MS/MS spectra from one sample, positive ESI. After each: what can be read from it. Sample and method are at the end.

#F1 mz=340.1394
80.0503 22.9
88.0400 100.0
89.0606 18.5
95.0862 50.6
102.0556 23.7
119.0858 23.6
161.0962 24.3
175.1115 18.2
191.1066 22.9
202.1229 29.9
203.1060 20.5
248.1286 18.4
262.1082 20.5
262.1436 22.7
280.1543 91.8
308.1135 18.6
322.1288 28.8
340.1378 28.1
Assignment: Composition C16H22NO7+; not identified further. Retention 285 s.
Peaks: 80.0503 = C5H6N+ | 88.0400 = C3H6NO2+ | 89.0606 = C4H9O2+ | 95.0862 = C7H11+ | 102.0556 = C4H8NO2+ | 119.0858 = C9H11+ | 161.0962 = C11H13O+ | 175.1115 = C12H15O+ | 191.1066 = C12H15O2+ | 202.1229 = C13H16NO+ | 248.1286 = C14H18NO3+ (loss of C2H4O4) | 262.1082 = C14H16NO4+ (loss of C2H6O3) | 262.1436 = C15H20NO3+ (loss of CH2O4) | 308.1135 = C15H18NO6+ (loss of CH4O) | 322.1288 = C16H20NO6+ (loss of H2O) | 340.1378 = C16H22NO7+ (precursor)

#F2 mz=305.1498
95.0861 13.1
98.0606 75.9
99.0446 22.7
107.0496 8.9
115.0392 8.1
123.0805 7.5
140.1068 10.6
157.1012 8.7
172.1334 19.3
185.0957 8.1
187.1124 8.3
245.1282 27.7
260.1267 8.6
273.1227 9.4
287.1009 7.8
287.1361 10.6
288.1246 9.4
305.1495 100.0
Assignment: Composition C16H21N2O4+; not identified further. Retention 286 s.
Peaks: 95.0861 = C7H11+ | 98.0606 = C5H8NO+ | 99.0446 = C5H7O2+ | 107.0496 = C7H7O+ | 115.0392 = C5H7O3+ | 140.1068 = C8H14NO+ | 157.1012 = C12H13+ | 185.0957 = C13H13O+ | 187.1124 = C13H15O+ | 245.1282 = C14H17N2O2+ (loss of C2H4O2) | 288.1246 = C16H18NO4+ (loss of NH3) | 305.1495 = C16H21N2O4+ (precursor)

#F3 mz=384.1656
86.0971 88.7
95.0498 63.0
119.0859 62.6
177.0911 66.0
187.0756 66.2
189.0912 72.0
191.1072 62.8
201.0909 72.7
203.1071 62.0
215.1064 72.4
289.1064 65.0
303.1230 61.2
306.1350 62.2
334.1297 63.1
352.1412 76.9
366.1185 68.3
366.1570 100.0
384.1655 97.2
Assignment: Composition C18H26NO8+; not identified further. Retention 286 s.
Peaks: 95.0498 = C6H7O+ | 119.0859 = C9H11+ | 177.0911 = C11H13O2+ | 187.0756 = C12H11O2+ | 189.0912 = C12H13O2+ | 191.1072 = C12H15O2+ | 201.0909 = C13H13O2+ | 203.1071 = C13H15O2+ | 215.1064 = C14H15O2+ | 303.1230 = C17H19O5+ (loss of CH7NO3) | 306.1350 = C16H20NO5+ (loss of C2H6O3) | 334.1297 = C17H20NO6+ (loss of CH6O2) | 352.1412 = C17H22NO7+ (loss of CH4O) | 366.1570 = C18H24NO7+ (loss of H2O) | 384.1655 = C18H26NO8+ (precursor)

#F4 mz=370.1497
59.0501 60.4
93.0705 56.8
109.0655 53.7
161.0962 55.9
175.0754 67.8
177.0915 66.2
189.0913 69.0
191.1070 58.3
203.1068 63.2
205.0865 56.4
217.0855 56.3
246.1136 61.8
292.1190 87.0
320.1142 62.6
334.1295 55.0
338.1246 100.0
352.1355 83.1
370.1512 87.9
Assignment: Composition C17H24NO8+; not identified further. Retention 287 s.
Peaks: 59.0501 = C3H7O+ | 93.0705 = C7H9+ | 109.0655 = C7H9O+ | 161.0962 = C11H13O+ | 175.0754 = C11H11O2+ | 177.0915 = C11H13O2+ | 189.0913 = C12H13O2+ | 191.1070 = C12H15O2+ | 203.1068 = C13H15O2+ | 205.0865 = C12H13O3+ | 217.0855 = C13H13O3+ | 246.1136 = C14H16NO3+ | 292.1190 = C15H18NO5+ (loss of C2H6O3) | 320.1142 = C16H18NO6+ (loss of CH6O2) | 334.1295 = C17H20NO6+ (loss of 2 H2O) | 338.1246 = C16H20NO7+ (loss of CH4O) | 370.1512 = C17H24NO8+ (precursor)

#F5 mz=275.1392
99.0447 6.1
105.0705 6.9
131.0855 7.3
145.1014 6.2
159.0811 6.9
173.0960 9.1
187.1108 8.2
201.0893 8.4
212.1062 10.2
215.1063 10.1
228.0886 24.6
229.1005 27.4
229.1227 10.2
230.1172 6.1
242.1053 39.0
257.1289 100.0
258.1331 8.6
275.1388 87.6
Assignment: Composition C15H19N2O3+; not identified further. Retention 291 s.
Peaks: 99.0447 = C5H7O2+ | 105.0705 = C8H9+ | 131.0855 = C10H11+ | 145.1014 = C11H13+ | 159.0811 = C11H11O+ | 173.0960 = C12H13O+ | 215.1063 = C14H15O2+ (loss of CH4N2O) | 230.1172 = C14H16NO2+ (loss of CH3NO) | 242.1053 = C14H14N2O2+• | 257.1289 = C15H17N2O2+ (loss of H2O) | 275.1388 = C15H19N2O3+ (precursor)

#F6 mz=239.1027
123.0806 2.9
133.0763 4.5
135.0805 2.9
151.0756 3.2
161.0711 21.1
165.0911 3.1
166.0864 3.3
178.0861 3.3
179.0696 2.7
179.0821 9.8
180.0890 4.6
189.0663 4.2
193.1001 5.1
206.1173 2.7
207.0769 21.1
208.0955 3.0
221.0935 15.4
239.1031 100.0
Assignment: Composition C11H15N2O4+; not identified further. Retention 291 s.
Peaks: 133.0763 = C8H9N2+ | 135.0805 = C9H11O+ | 151.0756 = C9H11O2+ (loss of C2H4N2O2) | 161.0711 = C9H9N2O+ (loss of C2H6O3) | 165.0911 = C10H13O2+ (loss of CH2N2O2) | 166.0864 = C9H12NO2+ (loss of C2H3NO2) | 178.0861 = C10H12NO2+ (loss of CH3NO2) | 179.0821 = C9H11N2O2+ (loss of C2H4O2) | 189.0663 = C10H9N2O2+ (loss of CH6O2) | 207.0769 = C10H11N2O3+ (loss of CH4O) | 221.0935 = C11H13N2O3+ (loss of H2O) | 239.1031 = C11H15N2O4+ (precursor)

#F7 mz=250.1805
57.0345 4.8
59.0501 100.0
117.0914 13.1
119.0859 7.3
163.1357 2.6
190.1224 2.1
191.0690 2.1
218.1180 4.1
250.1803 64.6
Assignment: Composition C15H24NO2+; not identified further. Retention 294 s.
Peaks: 57.0345 = C3H5O+ | 59.0501 = C3H7O+ | 117.0914 = C6H13O2+ | 119.0859 = C9H11+ | 250.1803 = C15H24NO2+ (precursor)

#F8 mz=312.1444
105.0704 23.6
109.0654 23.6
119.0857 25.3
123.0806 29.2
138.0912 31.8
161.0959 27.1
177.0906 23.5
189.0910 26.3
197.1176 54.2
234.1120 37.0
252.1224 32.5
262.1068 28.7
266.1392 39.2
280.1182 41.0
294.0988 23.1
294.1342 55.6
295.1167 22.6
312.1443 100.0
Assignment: Ion C15H22NO6+, likely [M+H]+ of C15H21NO6; structure open. Retention 297 s.
Peaks: 105.0704 = C8H9+ | 109.0654 = C7H9O+ | 119.0857 = C9H11+ | 138.0912 = C8H12NO+ | 161.0959 = C11H13O+ | 189.0910 = C12H13O2+ | 197.1176 = C11H17O3+ | 234.1120 = C13H16NO3+ (loss of C2H6O3) | 266.1392 = C14H20NO4+ (loss of CH2O2) | 280.1182 = C14H18NO5+ (loss of CH4O) | 294.1342 = C15H20NO5+ (loss of H2O) | 312.1443 = C15H22NO6+ (precursor)

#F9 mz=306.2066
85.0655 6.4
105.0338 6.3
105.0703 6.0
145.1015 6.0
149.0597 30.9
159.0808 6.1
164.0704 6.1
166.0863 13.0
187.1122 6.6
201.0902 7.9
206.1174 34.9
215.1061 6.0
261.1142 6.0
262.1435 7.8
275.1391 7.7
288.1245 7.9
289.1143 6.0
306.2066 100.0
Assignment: Composition C18H28NO3+; not identified further. Retention 297 s.
Peaks: 85.0655 = C5H9O+ | 105.0338 = C7H5O+ | 105.0703 = C8H9+ | 145.1015 = C11H13+ | 149.0597 = C9H9O2+ | 159.0808 = C11H11O+ | 164.0704 = C9H10NO2+ | 166.0863 = C9H12NO2+ | 187.1122 = C13H15O+ | 206.1174 = C12H16NO2+ | 262.1435 = C15H20NO3+ (loss of C3H8) | 306.2066 = C18H28NO3+ (precursor)

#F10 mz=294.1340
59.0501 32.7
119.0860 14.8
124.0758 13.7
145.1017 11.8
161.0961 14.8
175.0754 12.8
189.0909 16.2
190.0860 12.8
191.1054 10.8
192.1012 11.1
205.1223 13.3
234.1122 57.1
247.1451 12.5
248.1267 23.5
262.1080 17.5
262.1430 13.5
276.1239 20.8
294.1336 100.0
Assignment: Composition C15H20NO5+; not identified further. Retention 298 s.
Peaks: 59.0501 = C3H7O+ | 119.0860 = C9H11+ | 124.0758 = C7H10NO+ | 145.1017 = C11H13+ | 161.0961 = C11H13O+ | 175.0754 = C11H11O2+ | 189.0909 = C12H13O2+ | 190.0860 = C11H12NO2+ | 205.1223 = C13H17O2+ (loss of C2H3NO3) | 234.1122 = C13H16NO3+ (loss of C2H4O2) | 262.1080 = C14H16NO4+ (loss of CH4O) | 276.1239 = C15H18NO4+ (loss of H2O) | 294.1336 = C15H20NO5+ (precursor)

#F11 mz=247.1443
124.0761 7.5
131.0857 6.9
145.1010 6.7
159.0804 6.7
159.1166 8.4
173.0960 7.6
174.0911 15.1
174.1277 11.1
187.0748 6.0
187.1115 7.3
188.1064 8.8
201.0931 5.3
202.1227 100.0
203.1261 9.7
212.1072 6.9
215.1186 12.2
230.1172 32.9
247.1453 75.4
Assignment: Composition C14H19N2O2+; not identified further. Retention 306 s.
Peaks: 124.0761 = C7H10NO+ | 131.0857 = C10H11+ | 145.1010 = C11H13+ | 159.0804 = C11H11O+ (loss of C3H8N2O) | 159.1166 = C12H15+ (loss of C2H4N2O2) | 173.0960 = C12H13O+ (loss of C2H6N2O) | 174.0911 = C11H12NO+ (loss of C3H7NO) | 174.1277 = C12H16N+ (loss of C2H3NO2) | 187.1115 = C13H15O+ (loss of CH4N2O) | 202.1227 = C13H16NO+ (loss of CH3NO) | 212.1072 = C14H14NO+ (loss of H2O + NH3) | 215.1186 = C13H15N2O+ (loss of CH4O) | 230.1172 = C14H16NO2+ (loss of NH3) | 247.1453 = C14H19N2O2+ (precursor)

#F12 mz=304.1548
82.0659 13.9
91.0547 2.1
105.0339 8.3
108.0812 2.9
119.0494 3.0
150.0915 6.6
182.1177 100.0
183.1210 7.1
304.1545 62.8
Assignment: Putatively Cocaine (C17H21NO4, [M+H]+): COC(=O)C1C(OC(=O)c2ccccc2)CC2CCC1N2C. (Benzene and substituted derivatives). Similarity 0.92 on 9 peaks. Retention 307 s.
Peaks: 82.0659 = C5H8N+ | 91.0547 = C7H7+ | 105.0339 = C7H5O+ benzoyl | 108.0812 = C7H10N+ | 119.0494 = C8H7O+ | 150.0915 = C9H12NO+ | 182.1177 = C10H16NO2+ (piece *C1CC2CCC(C1C(=O)OC)N2C) | 304.1545 = C17H22NO4+ (precursor)

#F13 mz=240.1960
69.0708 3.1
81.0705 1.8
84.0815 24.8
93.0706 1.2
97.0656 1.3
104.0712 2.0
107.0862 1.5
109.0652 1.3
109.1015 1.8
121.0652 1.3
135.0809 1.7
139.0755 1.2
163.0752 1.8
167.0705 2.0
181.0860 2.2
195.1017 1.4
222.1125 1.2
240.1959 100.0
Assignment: Composition C14H26NO2+; not identified further. Retention 307 s.
Peaks: 69.0708 = C5H9+ | 81.0705 = C6H9+ | 84.0815 = C5H10N+ | 93.0706 = C7H9+ | 97.0656 = C6H9O+ | 104.0712 = C4H10NO2+ | 107.0862 = C8H11+ | 109.0652 = C7H9O+ | 109.1015 = C8H13+ | 121.0652 = C8H9O+ | 139.0755 = C8H11O2+ | 240.1959 = C14H26NO2+ (precursor)

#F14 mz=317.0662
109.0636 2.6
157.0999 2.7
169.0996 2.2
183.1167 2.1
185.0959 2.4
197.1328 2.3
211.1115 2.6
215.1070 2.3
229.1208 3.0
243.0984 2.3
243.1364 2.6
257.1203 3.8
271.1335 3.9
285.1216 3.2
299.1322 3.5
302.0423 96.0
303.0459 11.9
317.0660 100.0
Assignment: Composition C16H13O7+; not identified further. Retention 307 s.
Peaks: 302.0423 = C15H10O7+• | 317.0660 = C16H13O7+ (precursor)

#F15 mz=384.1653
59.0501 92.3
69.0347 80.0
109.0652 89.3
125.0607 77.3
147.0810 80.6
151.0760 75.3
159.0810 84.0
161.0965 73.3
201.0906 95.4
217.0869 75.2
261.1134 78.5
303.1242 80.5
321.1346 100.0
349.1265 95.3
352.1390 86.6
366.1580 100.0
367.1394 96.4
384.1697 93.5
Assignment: Composition C18H26NO8+; not identified further. Retention 308 s.
Peaks: 59.0501 = C3H7O+ | 69.0347 = C4H5O+ | 109.0652 = C7H9O+ | 125.0607 = C7H9O2+ | 147.0810 = C10H11O+ | 151.0760 = C9H11O2+ | 159.0810 = C11H11O+ | 161.0965 = C11H13O+ | 217.0869 = C13H13O3+ | 261.1134 = C15H17O4+ | 303.1242 = C17H19O5+ (loss of CH7NO3) | 321.1346 = C17H21O6+ (loss of CH5NO2) | 352.1390 = C17H22NO7+ (loss of CH4O) | 366.1580 = C18H24NO7+ (loss of H2O) | 367.1394 = C18H23O8+ (loss of NH3) | 384.1697 = C18H26NO8+ (precursor)

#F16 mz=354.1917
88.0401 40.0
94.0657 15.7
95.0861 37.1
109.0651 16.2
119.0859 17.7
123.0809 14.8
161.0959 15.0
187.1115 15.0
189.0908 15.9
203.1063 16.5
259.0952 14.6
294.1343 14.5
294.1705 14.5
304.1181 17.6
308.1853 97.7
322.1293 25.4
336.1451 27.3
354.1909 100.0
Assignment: Composition C18H28NO6+; not identified further. Retention 309 s.
Peaks: 88.0401 = C3H6NO2+ | 94.0657 = C6H8N+ | 95.0861 = C7H11+ | 109.0651 = C7H9O+ | 119.0859 = C9H11+ | 161.0959 = C11H13O+ | 187.1115 = C13H15O+ | 189.0908 = C12H13O2+ | 203.1063 = C13H15O2+ | 294.1343 = C15H20NO5+ (loss of C3H8O) | 294.1705 = C16H24NO4+ (loss of C2H4O2) | 308.1853 = C17H26NO4+ (loss of CH2O2) | 354.1909 = C18H28NO6+ (precursor)

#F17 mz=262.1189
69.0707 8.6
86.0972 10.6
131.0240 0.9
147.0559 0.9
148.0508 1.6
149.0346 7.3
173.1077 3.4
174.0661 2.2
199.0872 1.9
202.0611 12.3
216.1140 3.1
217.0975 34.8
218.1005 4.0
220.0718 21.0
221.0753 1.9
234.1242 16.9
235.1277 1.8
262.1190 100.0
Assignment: Neutral formula C13H15N3O3 ([M+H]+); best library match Imazapyr, SMILES CC(C)C1(C)N=C(c2ncccc2C(=O)O)NC1=O. Retention 310 s.
Peaks: 69.0707 = C5H9+ | 86.0972 = C5H12N+ | 147.0559 = C8H7N2O+ | 148.0508 = C7H6N3O+ | 149.0346 = C7H5N2O2+ | 173.1077 = C11H13N2+ (loss of C2H3NO3) | 174.0661 = C9H8N3O+ (loss of C4H8O2) | 199.0872 = C12H11N2O+ (loss of CH5NO2) | 202.0611 = C10H8N3O2+ (loss of C3H8O) | 216.1140 = C12H14N3O+ (loss of CH2O2) | 217.0975 = C12H13N2O2+ (loss of CH3NO) | 220.0718 = C10H10N3O3+ (loss of C3H6) | 234.1242 = C12H16N3O2+ (loss of CO) | 262.1190 = C13H16N3O3+ (precursor)

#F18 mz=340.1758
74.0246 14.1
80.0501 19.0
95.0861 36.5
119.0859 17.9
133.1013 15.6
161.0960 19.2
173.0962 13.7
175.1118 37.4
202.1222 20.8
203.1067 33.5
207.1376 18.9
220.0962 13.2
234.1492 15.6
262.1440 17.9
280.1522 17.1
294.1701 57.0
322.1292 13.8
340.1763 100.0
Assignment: Ion C17H26NO6+, likely [M+H]+ of C17H25NO6; structure open. Likely class: Carboxylic acids and derivatives. Retention 314 s.
Peaks: 74.0246 = C2H4NO2+ | 80.0501 = C5H6N+ | 95.0861 = C7H11+ | 119.0859 = C9H11+ | 161.0960 = C11H13O+ | 173.0962 = C12H13O+ | 175.1118 = C12H15O+ | 203.1067 = C13H15O2+ | 234.1492 = C14H20NO2+ | 262.1440 = C15H20NO3+ (loss of C2H6O3) | 294.1701 = C16H24NO4+ (loss of CH2O2) | 340.1763 = C17H26NO6+ (precursor)

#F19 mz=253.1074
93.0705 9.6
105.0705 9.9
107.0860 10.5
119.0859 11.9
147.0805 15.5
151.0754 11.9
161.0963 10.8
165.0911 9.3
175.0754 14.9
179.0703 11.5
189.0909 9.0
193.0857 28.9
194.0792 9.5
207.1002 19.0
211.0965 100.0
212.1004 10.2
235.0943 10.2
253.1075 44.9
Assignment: Composition C13H17O5+; not identified further. Retention 315 s.
Peaks: 93.0705 = C7H9+ | 105.0705 = C8H9+ | 107.0860 = C8H11+ | 119.0859 = C9H11+ | 147.0805 = C10H11O+ | 151.0754 = C9H11O2+ | 161.0963 = C11H13O+ (loss of C2H4O4) | 165.0911 = C10H13O2+ (loss of C3H4O3) | 175.0754 = C11H11O2+ (loss of C2H6O3) | 179.0703 = C10H11O3+ (loss of C3H6O2) | 189.0909 = C12H13O2+ (loss of CH2O2 + H2O) | 193.0857 = C11H13O3+ (loss of C2H4O2) | 211.0965 = C11H15O4+ (loss of C2H2O) | 253.1075 = C13H17O5+ (precursor)

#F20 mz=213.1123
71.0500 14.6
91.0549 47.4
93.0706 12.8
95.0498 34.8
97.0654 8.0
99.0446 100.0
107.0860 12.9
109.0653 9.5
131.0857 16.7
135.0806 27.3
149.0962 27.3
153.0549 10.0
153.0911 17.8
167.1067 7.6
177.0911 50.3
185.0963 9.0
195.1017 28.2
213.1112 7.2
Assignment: Ion C11H17O4+, likely [M+H]+ of C11H16O4; structure open. Retention 319 s.
Peaks: 71.0500 = C4H7O+ | 91.0549 = C7H7+ | 93.0706 = C7H9+ | 95.0498 = C6H7O+ | 97.0654 = C6H9O+ | 99.0446 = C5H7O2+ | 107.0860 = C8H11+ | 109.0653 = C7H9O+ | 131.0857 = C10H11+ (loss of CH6O4) | 135.0806 = C9H11O+ (loss of C2H6O3) | 149.0962 = C10H13O+ (loss of CH2O2 + H2O) | 153.0549 = C8H9O3+ (loss of C3H8O) | 153.0911 = C9H13O2+ (loss of C2H4O2) | 167.1067 = C10H15O2+ (loss of CH2O2) | 177.0911 = C11H13O2+ (loss of 2 H2O) | 195.1017 = C11H15O3+ (loss of H2O) | 213.1112 = C11H17O4+ (precursor)
Possible structures for C11H16O4 [M+H]+ (probability): 1-(2-methyl-5-oxooxolan-2-yl)hexane-2,5-dione, CC(=O)CCC(=O)CC1(C)CCC(=O)O1: 14% | 4-[(2-methyl-5-oxooxolan-2-yl)methyl]pent-4-enoic acid, C=C(CCC(=O)O)CC1(C)CCC(=O)O1: 4% | other: 82%

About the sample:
Source given for the study: environmental samples
Sample: extract: PPL solid-phase extraction; method: laboratory 12; material: marine dissolved organic matter, PPL extract
Study: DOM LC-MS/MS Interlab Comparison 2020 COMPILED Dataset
